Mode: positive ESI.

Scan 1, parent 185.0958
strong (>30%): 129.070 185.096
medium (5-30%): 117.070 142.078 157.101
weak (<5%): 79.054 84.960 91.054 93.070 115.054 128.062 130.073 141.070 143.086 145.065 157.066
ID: Composition C13H13O+; not identified further. RT 4.6 min.
Peaks:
  115.054 = C9H7+ loss of C4H6O
  117.070 = C9H9+ loss of C4H4O
  129.070 = C10H9+ loss of C3H4O
  142.078 = C11H10+•
  143.086 = C11H11+ loss of C2H2O
  157.101 = C12H13+ loss of CO
  185.096 = C13H13O+ precursor

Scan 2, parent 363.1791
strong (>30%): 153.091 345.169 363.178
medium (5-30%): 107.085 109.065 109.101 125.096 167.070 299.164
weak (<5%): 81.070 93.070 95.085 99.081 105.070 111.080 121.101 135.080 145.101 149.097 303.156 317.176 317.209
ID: Unassigned. RT 4.6 min.

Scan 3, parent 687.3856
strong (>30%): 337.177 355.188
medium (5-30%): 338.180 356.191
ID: Composition C40H56NaO8+; not identified further. RT 4.6 min.
Peaks:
  337.177 = C20H26NaO3+
  355.188 = C20H28NaO4+

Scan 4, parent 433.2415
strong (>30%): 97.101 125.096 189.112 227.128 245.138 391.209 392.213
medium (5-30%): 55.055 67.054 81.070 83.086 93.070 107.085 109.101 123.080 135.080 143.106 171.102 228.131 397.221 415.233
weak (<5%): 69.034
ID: Composition C21H37O9+; not identified further. RT 4.6 min.
Peaks:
  55.055 = C4H7+
  67.054 = C5H7+
  81.070 = C6H9+
  83.086 = C6H11+
  93.070 = C7H9+
  97.101 = C7H13+
  107.085 = C8H11+
  109.101 = C8H13+
  123.080 = C8H11O+
  125.096 = C8H13O+
  135.080 = C9H11O+
  143.106 = C8H15O2+
  171.102 = C9H15O3+
  189.112 = C9H17O4+
  227.128 = C12H19O4+
  245.138 = C12H21O5+
  397.221 = C21H33O7+ loss of 2 H2O
  415.233 = C21H35O8+ loss of H2O

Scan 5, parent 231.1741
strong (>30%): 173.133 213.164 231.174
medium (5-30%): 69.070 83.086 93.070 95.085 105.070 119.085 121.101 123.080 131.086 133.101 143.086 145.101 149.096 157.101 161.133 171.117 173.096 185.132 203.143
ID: Composition C16H23O+; not identified further. RT 4.6 min.
Peaks:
  69.070 = C5H9+
  83.086 = C6H11+
  93.070 = C7H9+
  95.085 = C7H11+
  105.070 = C8H9+
  119.085 = C9H11+
  121.101 = C9H13+
  123.080 = C8H11O+
  131.086 = C10H11+
  133.101 = C10H13+ loss of C6H10O
  143.086 = C11H11+ loss of C5H12O
  145.101 = C11H13+ loss of C5H10O
  149.096 = C10H13O+ loss of C6H10
  157.101 = C12H13+ loss of C4H10O
  161.133 = C12H17+ loss of C4H6O
  171.117 = C13H15+ loss of C3H8O
  173.096 = C12H13O+ loss of C4H10
  173.133 = C13H17+ loss of C3H6O
  185.132 = C14H17+ loss of C2H6O
  203.143 = C14H19O+ loss of C2H4
  213.164 = C16H21+ loss of H2O
  231.174 = C16H23O+ precursor

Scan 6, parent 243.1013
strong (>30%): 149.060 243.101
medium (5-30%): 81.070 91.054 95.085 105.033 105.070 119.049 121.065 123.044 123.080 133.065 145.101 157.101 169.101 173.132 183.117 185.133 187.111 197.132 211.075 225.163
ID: Composition C15H15O3+; not identified further. RT 4.5 min.
Peaks:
  81.070 = C6H9+
  91.054 = C7H7+
  95.085 = C7H11+
  105.033 = C7H5O+
  105.070 = C8H9+
  119.049 = C8H7O+
  121.065 = C8H9O+
  123.044 = C7H7O2+
  123.080 = C8H11O+
  133.065 = C9H9O+
  145.101 = C11H13+ loss of C4H2O3
  149.060 = C9H9O2+ loss of C6H6O
  157.101 = C12H13+ loss of C3H2O3
  169.101 = C13H13+ loss of C2H2O3
  187.111 = C13H15O+ loss of C2O2
  211.075 = C14H11O2+ loss of CH4O
  243.101 = C15H15O3+ precursor

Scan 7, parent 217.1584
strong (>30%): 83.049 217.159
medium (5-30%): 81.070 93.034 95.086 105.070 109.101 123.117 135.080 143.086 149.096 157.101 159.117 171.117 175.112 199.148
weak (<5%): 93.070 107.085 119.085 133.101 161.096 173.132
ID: Composition C15H21O+; not identified further. RT 4.5 min.
Peaks:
  81.070 = C6H9+
  83.049 = C5H7O+
  93.034 = C6H5O+
  93.070 = C7H9+
  95.086 = C7H11+
  105.070 = C8H9+
  107.085 = C8H11+
  109.101 = C8H13+
  119.085 = C9H11+ loss of C6H10O
  123.117 = C9H15+ loss of C6H6O
  133.101 = C10H13+ loss of C5H8O
  135.080 = C9H11O+ loss of C6H10
  143.086 = C11H11+ loss of C4H10O
  149.096 = C10H13O+ loss of C5H8
  157.101 = C12H13+ loss of C3H8O
  159.117 = C12H15+ loss of C3H6O
  161.096 = C11H13O+ loss of C4H8
  171.117 = C13H15+ loss of C2H6O
  173.132 = C13H17+ loss of C2H4O
  175.112 = C12H15O+ loss of C3H6
  199.148 = C15H19+ loss of H2O
  217.159 = C15H21O+ precursor

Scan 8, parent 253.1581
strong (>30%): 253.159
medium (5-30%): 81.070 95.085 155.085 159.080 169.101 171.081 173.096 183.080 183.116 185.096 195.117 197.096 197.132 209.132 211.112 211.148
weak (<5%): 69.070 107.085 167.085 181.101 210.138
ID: Composition C18H21O+; not identified further. RT 4.6 min.
Peaks:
  69.070 = C5H9+
  81.070 = C6H9+
  95.085 = C7H11+
  107.085 = C8H11+
  155.085 = C12H11+ loss of C6H10O
  159.080 = C11H11O+ loss of C7H10
  167.085 = C13H11+ loss of C5H10O
  169.101 = C13H13+ loss of C5H8O
  171.081 = C12H11O+ loss of C6H10
  173.096 = C12H13O+ loss of C6H8
  181.101 = C14H13+ loss of C4H8O
  183.080 = C13H11O+ loss of C5H10
  183.116 = C14H15+ loss of C4H6O
  185.096 = C13H13O+ loss of C5H8
  195.117 = C15H15+ loss of C3H6O
  197.096 = C14H13O+ loss of C4H8
  197.132 = C15H17+ loss of C3H4O
  209.132 = C16H17+ loss of C2H4O
  211.112 = C15H15O+ loss of C3H6
  211.148 = C16H19+ loss of C2H2O
  253.159 = C18H21O+ precursor

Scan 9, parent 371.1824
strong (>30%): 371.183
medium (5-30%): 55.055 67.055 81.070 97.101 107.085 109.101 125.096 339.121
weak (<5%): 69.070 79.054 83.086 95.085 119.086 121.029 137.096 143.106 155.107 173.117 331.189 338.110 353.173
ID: C20H28NaO5+; most likely C20H28O5 as [M+Na]+. No structure assigned. RT 4.7 min.
Peaks:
  55.055 = C4H7+
  67.055 = C5H7+
  69.070 = C5H9+
  79.054 = C6H7+
  81.070 = C6H9+
  83.086 = C6H11+
  95.085 = C7H11+
  97.101 = C7H13+
  107.085 = C8H11+
  109.101 = C8H13+
  119.086 = C9H11+
  121.029 = C7H5O2+
  125.096 = C8H13O+
  137.096 = C9H13O+
  143.106 = C8H15O2+
  155.107 = C9H15O2+
  173.117 = C9H17O3+
  331.189 = C20H27O4+ loss of HNaO
  353.173 = C20H26NaO4+ loss of H2O
  371.183 = C20H28NaO5+ precursor

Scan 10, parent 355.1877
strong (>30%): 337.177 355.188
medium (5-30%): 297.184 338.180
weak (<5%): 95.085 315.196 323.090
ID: C20H28NaO4+; most likely C20H28O4 as [M+Na]+. No structure assigned. RT 4.5 min.
Peaks:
  297.184 = C20H25O2+ loss of H3NaO2
  337.177 = C20H26NaO3+ loss of H2O
  355.188 = C20H28NaO4+ precursor
Candidates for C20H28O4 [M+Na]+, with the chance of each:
  CC(C)(O)c1ccc2c(c1)C(O)CC1C(C)(C(=O)O)CCCC21C 0.08
  Horminone, CC(C)C1=C(O)C2=C(C(=O)C1=O)C1(C)CCCC(C)(C)C1CC2O 0.06
  Jatrointelone L from S.guyanensis, CC1CC2C(CCC3(C)OC3C3=C(C1=O)C(O)C(C)C3=O)C2(C)C 0.04
  something else 0.82

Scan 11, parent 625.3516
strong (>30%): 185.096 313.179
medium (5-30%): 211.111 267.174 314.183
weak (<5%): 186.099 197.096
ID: Composition C40H49O6+; not identified further. RT 4.6 min.
Peaks:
  185.096 = C13H13O+
  197.096 = C14H13O+
  211.111 = C15H15O+
  267.174 = C19H23O+
  313.179 = C20H25O3+

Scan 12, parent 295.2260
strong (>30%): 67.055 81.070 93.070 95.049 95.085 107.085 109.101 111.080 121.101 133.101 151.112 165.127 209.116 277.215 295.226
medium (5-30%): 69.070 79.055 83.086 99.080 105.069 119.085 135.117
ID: Composition C18H31O3+; not identified further. RT 4.7 min.
Peaks:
  67.055 = C5H7+
  69.070 = C5H9+
  79.055 = C6H7+
  81.070 = C6H9+
  83.086 = C6H11+
  93.070 = C7H9+
  95.049 = C6H7O+
  95.085 = C7H11+
  99.080 = C6H11O+
  105.069 = C8H9+
  107.085 = C8H11+
  109.101 = C8H13+
  111.080 = C7H11O+
  119.085 = C9H11+
  121.101 = C9H13+
  133.101 = C10H13+
  135.117 = C10H15+
  151.112 = C10H15O+
  165.127 = C11H17O+
  209.116 = C12H17O3+ loss of C6H14
  277.215 = C18H29O2+ loss of H2O
  295.226 = C18H31O3+ precursor

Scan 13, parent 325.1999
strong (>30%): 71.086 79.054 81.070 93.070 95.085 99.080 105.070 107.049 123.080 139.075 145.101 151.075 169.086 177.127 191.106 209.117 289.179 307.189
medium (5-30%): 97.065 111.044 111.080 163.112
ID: Composition C18H29O5+; not identified further. RT 4.5 min.
Peaks:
  71.086 = C5H11+
  79.054 = C6H7+
  81.070 = C6H9+
  93.070 = C7H9+
  95.085 = C7H11+
  97.065 = C6H9O+
  99.080 = C6H11O+
  105.070 = C8H9+
  107.049 = C7H7O+
  111.044 = C6H7O2+
  111.080 = C7H11O+
  123.080 = C8H11O+
  139.075 = C8H11O2+
  145.101 = C11H13+
  151.075 = C9H11O2+
  163.112 = C11H15O+
  169.086 = C9H13O3+
  177.127 = C12H17O+
  191.106 = C12H15O2+
  209.117 = C12H17O3+
  289.179 = C18H25O3+ loss of 2 H2O

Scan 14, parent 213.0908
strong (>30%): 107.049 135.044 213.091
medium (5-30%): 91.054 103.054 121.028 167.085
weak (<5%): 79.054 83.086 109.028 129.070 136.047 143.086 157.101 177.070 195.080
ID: Composition C14H13O2+; not identified further. RT 4.6 min.
Peaks:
  91.054 = C7H7+
  103.054 = C8H7+
  107.049 = C7H7O+
  121.028 = C7H5O2+ loss of C7H8
  135.044 = C8H7O2+ loss of C6H6
  167.085 = C13H11+ loss of CH2O2
  195.080 = C14H11O+ loss of H2O
  213.091 = C14H13O2+ precursor

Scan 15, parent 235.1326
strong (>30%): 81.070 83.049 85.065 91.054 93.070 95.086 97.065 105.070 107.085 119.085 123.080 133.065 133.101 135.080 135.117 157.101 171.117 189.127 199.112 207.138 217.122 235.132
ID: Composition C14H19O3+; not identified further. RT 4.5 min.
Peaks:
  81.070 = C6H9+
  83.049 = C5H7O+
  85.065 = C5H9O+
  91.054 = C7H7+
  93.070 = C7H9+
  95.086 = C7H11+
  97.065 = C6H9O+
  105.070 = C8H9+
  107.085 = C8H11+
  119.085 = C9H11+
  123.080 = C8H11O+
  133.065 = C9H9O+
  133.101 = C10H13+
  135.080 = C9H11O+
  135.117 = C10H15+
  157.101 = C12H13+ loss of C2H6O3
  171.117 = C13H15+ loss of CH2O2 + H2O
  189.127 = C13H17O+ loss of CH2O2
  199.112 = C14H15O+ loss of 2 H2O
  207.138 = C13H19O2+ loss of CO
  217.122 = C14H17O2+ loss of H2O
  235.132 = C14H19O3+ precursor

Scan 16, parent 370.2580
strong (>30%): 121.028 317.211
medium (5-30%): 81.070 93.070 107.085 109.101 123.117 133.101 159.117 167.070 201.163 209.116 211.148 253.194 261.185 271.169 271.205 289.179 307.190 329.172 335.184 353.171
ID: C20H36NO5+; most likely C20H32O5 as [M+NH4]+. No structure assigned. RT 4.5 min.
Peaks:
  81.070 = C6H9+
  93.070 = C7H9+
  107.085 = C8H11+
  109.101 = C8H13+
  121.028 = C7H5O2+
  123.117 = C9H15+
  133.101 = C10H13+
  159.117 = C12H15+
  167.070 = C9H11O3+
  201.163 = C15H21+
  261.185 = C17H25O2+
  271.169 = C18H23O2+ loss of C2H13NO3
  271.205 = C19H27O+ loss of CH9NO4
  289.179 = C18H25O3+ loss of C2H11NO2
  307.190 = C18H27O4+ loss of C2H9NO
  317.211 = C20H29O3+ loss of 2 H2O + NH3

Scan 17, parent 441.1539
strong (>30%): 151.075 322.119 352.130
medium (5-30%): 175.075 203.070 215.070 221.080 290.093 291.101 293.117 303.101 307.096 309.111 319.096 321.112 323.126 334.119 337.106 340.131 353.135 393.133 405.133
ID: Formula C24H24O8 ([M+H]+), rings plus double bonds: 13. No structure assigned. RT 4.6 min.
Peaks:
  151.075 = C9H11O2+
  175.075 = C11H11O2+
  203.070 = C12H11O3+
  215.070 = C13H11O3+
  221.080 = C12H13O4+
  291.101 = C19H15O3+
  293.117 = C19H17O3+
  303.101 = C20H15O3+
  307.096 = C19H15O4+
  309.111 = C19H17O4+
  319.096 = C20H15O4+
  321.112 = C20H17O4+
  322.119 = C20H18O4+•
  334.119 = C21H18O4+•
  337.106 = C20H17O5+
  340.131 = C20H20O5+•
  352.130 = C21H20O5+•
  393.133 = C23H21O6+ loss of CH4O2
  405.133 = C24H21O6+ loss of 2 H2O

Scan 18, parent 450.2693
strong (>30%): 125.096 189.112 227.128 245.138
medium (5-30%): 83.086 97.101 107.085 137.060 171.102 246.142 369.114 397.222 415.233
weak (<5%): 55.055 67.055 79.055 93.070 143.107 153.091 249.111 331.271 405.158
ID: Tentative composition C21H40NO9+. RT 4.6 min.
Peaks:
  55.055 = C4H7+
  83.086 = C6H11+
  97.101 = C7H13+
  107.085 = C8H11+
  125.096 = C8H13O+
  137.060 = C8H9O2+
  153.091 = C9H13O2+
  171.102 = C9H15O3+
  189.112 = C9H17O4+
  227.128 = C12H19O4+
  245.138 = C12H21O5+
  397.222 = C21H33O7+ loss of 2 H2O + NH3
  415.233 = C21H35O8+ loss of H2O + NH3

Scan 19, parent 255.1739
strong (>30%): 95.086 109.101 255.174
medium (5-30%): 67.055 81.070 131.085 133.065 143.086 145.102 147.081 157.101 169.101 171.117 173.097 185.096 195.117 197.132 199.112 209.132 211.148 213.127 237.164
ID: Composition C18H23O+; not identified further. RT 4.5 min.
Peaks:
  67.055 = C5H7+
  81.070 = C6H9+
  95.086 = C7H11+
  109.101 = C8H13+
  131.085 = C10H11+
  133.065 = C9H9O+
  143.086 = C11H11+
  145.102 = C11H13+
  147.081 = C10H11O+
  157.101 = C12H13+ loss of C6H10O
  169.101 = C13H13+ loss of C5H10O
  171.117 = C13H15+ loss of C5H8O
  173.097 = C12H13O+ loss of C6H10
  185.096 = C13H13O+ loss of C5H10
  195.117 = C15H15+ loss of C3H8O
  197.132 = C15H17+ loss of C3H6O
  199.112 = C14H15O+ loss of C4H8
  209.132 = C16H17+ loss of C2H6O
  211.148 = C16H19+ loss of C2H4O
  213.127 = C15H17O+ loss of C3H6
  237.164 = C18H21+ loss of H2O
  255.174 = C18H23O+ precursor

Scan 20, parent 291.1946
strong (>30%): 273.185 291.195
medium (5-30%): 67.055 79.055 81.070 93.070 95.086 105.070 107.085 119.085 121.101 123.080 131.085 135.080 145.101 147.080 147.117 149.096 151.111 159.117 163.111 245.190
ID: Composition C18H27O3+; not identified further. RT 4.5 min.
Peaks:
  67.055 = C5H7+
  79.055 = C6H7+
  81.070 = C6H9+
  93.070 = C7H9+
  95.086 = C7H11+
  105.070 = C8H9+
  107.085 = C8H11+
  119.085 = C9H11+
  121.101 = C9H13+
  123.080 = C8H11O+
  131.085 = C10H11+
  135.080 = C9H11O+
  145.101 = C11H13+
  147.080 = C10H11O+
  147.117 = C11H15+
  149.096 = C10H13O+
  151.111 = C10H15O+
  159.117 = C12H15+
  163.111 = C11H15O+
  245.190 = C17H25O+ loss of CH2O2
  273.185 = C18H25O2+ loss of H2O
  291.195 = C18H27O3+ precursor

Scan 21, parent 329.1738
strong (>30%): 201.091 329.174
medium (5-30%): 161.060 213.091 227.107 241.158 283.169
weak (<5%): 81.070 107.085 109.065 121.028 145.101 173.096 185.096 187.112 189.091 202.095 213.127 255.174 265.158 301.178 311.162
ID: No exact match. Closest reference: 1,4a-dimethyl-9-oxo-7-propan-2-yl-3,4,10,10a-tetrahydro-2H-phenanthrene-1-carboxylic acid, CC(C)c1ccc2c(c1)C(=O)CC1C(C)(C(=O)O)CCCC21C ([M+H]+ 315.1955), shifted by +13.9793 (+O -H2). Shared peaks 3, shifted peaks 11. So [M+H]+ of C20H24O4. Treat the relationship as a lead only. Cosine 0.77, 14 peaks. RT 4.5 min.
Peaks:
  107.085 = C8H11+
  161.060 = C10H9O2+
  173.096 = C12H13O+
  187.112 = C13H15O+
  201.091 = C13H13O2+
  213.091 = C14H13O2+
  213.127 = C15H17O+
  227.107 = C15H15O2+
  241.158 = C17H21O+ loss of C3H4O3
  255.174 = C18H23O+ loss of C2H2O3
  265.158 = C19H21O+ loss of CH2O2 + H2O
  283.169 = C19H23O2+ loss of CH2O2
  329.174 = C20H25O4+ precursor

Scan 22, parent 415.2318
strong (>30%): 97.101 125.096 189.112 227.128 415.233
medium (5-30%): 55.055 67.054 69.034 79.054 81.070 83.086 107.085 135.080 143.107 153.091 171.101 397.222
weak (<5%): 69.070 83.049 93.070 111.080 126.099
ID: Composition C21H35O8+; not identified further. RT 4.6 min.
Peaks:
  55.055 = C4H7+
  67.054 = C5H7+
  69.034 = C4H5O+
  69.070 = C5H9+
  79.054 = C6H7+
  81.070 = C6H9+
  83.086 = C6H11+
  93.070 = C7H9+
  97.101 = C7H13+
  107.085 = C8H11+
  125.096 = C8H13O+
  135.080 = C9H11O+
  143.107 = C8H15O2+
  153.091 = C9H13O2+
  171.101 = C9H15O3+
  189.112 = C9H17O4+
  227.128 = C12H19O4+
  397.222 = C21H33O7+ loss of H2O
  415.233 = C21H35O8+ precursor

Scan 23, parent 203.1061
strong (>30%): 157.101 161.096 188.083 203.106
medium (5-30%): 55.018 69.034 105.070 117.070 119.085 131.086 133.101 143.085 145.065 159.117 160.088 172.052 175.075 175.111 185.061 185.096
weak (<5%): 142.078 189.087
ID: Composition C13H15O2+; not identified further. RT 4.6 min.
Peaks:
  55.018 = C3H3O+
  69.034 = C4H5O+
  105.070 = C8H9+ loss of C5H6O2
  117.070 = C9H9+ loss of C4H6O2
  119.085 = C9H11+ loss of C4H4O2
  131.086 = C10H11+ loss of C3H4O2
  133.101 = C10H13+ loss of C3H2O2
  143.085 = C11H11+ loss of C2H4O2
  145.065 = C10H9O+ loss of C3H6O
  157.101 = C12H13+ loss of CH2O2
  159.117 = C12H15+ loss of CO2
  160.088 = C11H12O+•
  161.096 = C11H13O+ loss of C2H2O
  175.075 = C11H11O2+ loss of C2H4
  175.111 = C12H15O+ loss of CO
  185.096 = C13H13O+ loss of H2O
  188.083 = C12H12O2+•
  203.106 = C13H15O2+ precursor

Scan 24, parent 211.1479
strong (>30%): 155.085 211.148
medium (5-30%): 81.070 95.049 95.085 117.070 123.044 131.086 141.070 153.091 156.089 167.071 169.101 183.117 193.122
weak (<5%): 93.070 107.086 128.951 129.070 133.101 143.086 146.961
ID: Composition C16H19+; not identified further. RT 4.5 min.
Peaks:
  81.070 = C6H9+
  93.070 = C7H9+
  95.085 = C7H11+
  107.086 = C8H11+
  117.070 = C9H9+ loss of C7H10
  129.070 = C10H9+ loss of C6H10
  131.086 = C10H11+ loss of C6H8
  133.101 = C10H13+ loss of C6H6
  141.070 = C11H9+ loss of C5H10
  143.086 = C11H11+ loss of C5H8
  155.085 = C12H11+ loss of C4H8
  169.101 = C13H13+ loss of C3H6
  183.117 = C14H15+ loss of C2H4
  211.148 = C16H19+ precursor

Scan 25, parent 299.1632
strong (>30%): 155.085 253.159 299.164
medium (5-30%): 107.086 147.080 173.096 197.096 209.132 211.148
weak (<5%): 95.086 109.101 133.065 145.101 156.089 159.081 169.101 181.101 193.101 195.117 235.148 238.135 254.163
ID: Composition C19H23O3+; not identified further. RT 4.4 min.
Peaks:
  95.086 = C7H11+
  107.086 = C8H11+
  133.065 = C9H9O+
  145.101 = C11H13+
  147.080 = C10H11O+
  155.085 = C12H11+
  173.096 = C12H13O+
  195.117 = C15H15+
  197.096 = C14H13O+
  209.132 = C16H17+ loss of C3H6O3
  211.148 = C16H19+ loss of C3H4O3
  235.148 = C18H19+ loss of CH2O2 + H2O
  253.159 = C18H21O+ loss of CH2O2
  299.164 = C19H23O3+ precursor

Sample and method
MS platform: Q Exactive
Study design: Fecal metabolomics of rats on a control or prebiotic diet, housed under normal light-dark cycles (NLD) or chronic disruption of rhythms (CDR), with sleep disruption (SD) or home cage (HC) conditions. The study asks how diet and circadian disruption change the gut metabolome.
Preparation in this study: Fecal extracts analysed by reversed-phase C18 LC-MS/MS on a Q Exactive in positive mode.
Sample metadata: run type: medium control
Dataset: ONR Primary - Rat - fecal
Accession: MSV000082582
